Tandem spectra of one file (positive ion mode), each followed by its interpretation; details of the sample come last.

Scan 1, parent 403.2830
81.0697:61[C6H9+] 93.0697:30[C7H9+] 95.0854:44[C7H11+] 107.0853:78[C8H11+] 109.1010:36[C8H13+] 119.0854:30[C9H11+] 121.1009:39 135.1166:36[C10H15+] 147.1165:56 161.1322:73[C12H17+] 175.1478:33[C13H19+] 189.1270:54[C13H17O+] 339.2670:41[C24H35O+ (loss of CH2O2 + H2O)] 357.2779:49[C24H37O2+ (loss of CH2O2)] 367.2621:49[C25H35O2+ (loss of 2 H2O)] 385.1957:51 385.2742:83[C25H37O3+ (loss of H2O)] 403.2868:100[C25H39O4+ precursor]
Result: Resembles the [M+H-H2O]+ spectrum of Deoxycholic acid (CC(CCC(=O)O)C1CCC2C3CCC4CC(O)CCC4(C)C3CC(O)C12C, m/z 375.2894); the precursor differs by +CO. That gives C25H39O4+. The scaffold is a hypothesis. RT = 313 s

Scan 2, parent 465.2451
81.0698:3 85.0647:2 95.0854:2 107.0854:2 109.1011:2 121.1010:2 145.1008:2 268.1775:2 287.1993:2 410.2759:3 415.2082:49 416.2117:6 428.2855:3 433.2190:7[C22H34NaO7+ (loss of CH4O)] 446.2955:3 447.2343:100[C23H36NaO7+ (loss of H2O)] 448.2375:13 465.2445:70[C23H38NaO8+ precursor]
Result: Ion C23H38NaO8+, likely [M+Na]+ of C23H38O8; structure open. RT = 317 s

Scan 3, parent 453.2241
69.0690:4[C5H9+] 81.0687:4 83.0844:5 95.0843:5 99.0792:4 107.0853:4[C8H11+] 109.1010:6[C8H13+] 119.0853:3 121.1008:4 123.1166:3[C9H15+] 177.0519:52[C8H10NaO3+] 203.1065:4[C13H15O2+] 281.1510:16[C17H22NaO2+ (loss of C8H12O4)] 299.1616:17[C17H24NaO3+ (loss of C8H10O3)] 379.2234:74[C23H32NaO3+ (loss of C2H2O3)] 380.2272:11 435.2073:10 453.2246:100[C25H34NaO6+ precursor]
Result: Ion C25H34NaO6+, likely [M+Na]+ of C25H34O6; structure open. RT = 343 s

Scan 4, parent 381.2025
156.0358:1 177.0518:32[C8H10NaO3+] 178.0551:2 227.1402:24[C14H20NaO+ (loss of C8H10O3)] 228.1435:2 359.6729:2 381.2026:100[C22H30NaO4+ precursor]
Result: Ion C22H30NaO4+, likely [M+Na]+ of C22H30O4; structure open. RT = 362 s

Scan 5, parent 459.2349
69.0699:4 81.0696:4 83.0854:3 95.0853:3 107.0854:3 109.0646:2 109.1010:2 119.0853:2 139.0387:2 191.1061:2 243.1367:3 367.1868:14[C21H28NaO4+ (loss of C3H8O3)] 399.2130:100[C22H32NaO5+ (loss of C2H4O2)] 400.2164:15 423.2945:2 427.2080:3 441.3076:3 459.2346:9[C24H36NaO7+ precursor]
Result: Ion C24H36NaO7+, likely [M+Na]+ of C24H36O7; structure open. RT = 370 s

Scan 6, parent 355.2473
67.0542:68[C5H7+] 69.0698:35[C5H9+] 81.0697:100[C6H9+] 83.0854:34[C6H11+] 93.0697:47[C7H9+] 95.0854:95[C7H11+] 97.1010:30[C7H13+] 107.0853:52[C8H11+] 109.1010:76[C8H13+] 121.1009:61 123.1166:35[C9H15+] 133.1009:32 135.1166:62[C10H15+] 149.1322:34[C11H17+] 245.2259:32[C18H29+ (loss of C2H6O5)] 263.2365:41[C18H31O+ (loss of C2H4O4)] 277.2156:58[C18H29O2+ (loss of C2H6O3)] 295.2261:34[C18H31O3+ (loss of C2H4O2)]
Result: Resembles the [M+H-2H2O]+ spectrum of bempedoic acid (CC(C)(CCCCCC(O)CCCCCC(C)(C)C(=O)O)C(=O)O, m/z 309.2424); the precursor differs by +CH2O2. That gives C20H35O5+. Treat the relationship as a lead only. RT = 374 s

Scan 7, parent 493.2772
95.0490:3 157.0104:5[C4H6NaO5+] 165.0541:3 197.0416:3 339.2287:2 401.2293:3 403.2446:4[C22H36NaO5+ (loss of C3H6O3)] 433.2549:100[C23H38NaO6+ (loss of C2H4O2)] 434.2585:16 452.2765:6
Result: Ion C25H42NaO8+, likely [M+Na]+ of C25H42O8; structure open. RT = 382 s

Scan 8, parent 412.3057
69.0699:36[C5H9+] 113.0959:100[C7H13O+] 133.1010:24 143.0700:31[C7H11O3+] 147.1166:26 159.1165:24[C12H15+] 173.1322:36[C13H17+] 182.1173:62[C10H16NO2+] 187.1478:25[C14H19+] 201.1117:23[C10H17O4+] 213.1634:25[C16H21+ (loss of C7H21NO5)] 214.1070:93[C10H16NO4+ (loss of C13H26O)] 253.1946:40 271.1664:30 271.2049:44 272.1698:23 345.2415:28[C22H33O3+ (loss of CH9NO2)] 394.2735:28
Result: Ion formula C23H42NO5+; adduct and structure open. RT = 385 s

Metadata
Organism: Alternaria
MS platform: Q Exactive
Preparation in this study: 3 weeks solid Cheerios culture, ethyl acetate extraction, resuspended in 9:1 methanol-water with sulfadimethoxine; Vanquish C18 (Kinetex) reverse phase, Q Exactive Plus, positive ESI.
Time: 3 weeks
Method: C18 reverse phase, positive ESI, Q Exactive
Extract: ethyl acetate
Material: fungal culture extract
Study: Chemical and Genetic Fungal Diversity
Keywords: LCMS, ALTERNARIA
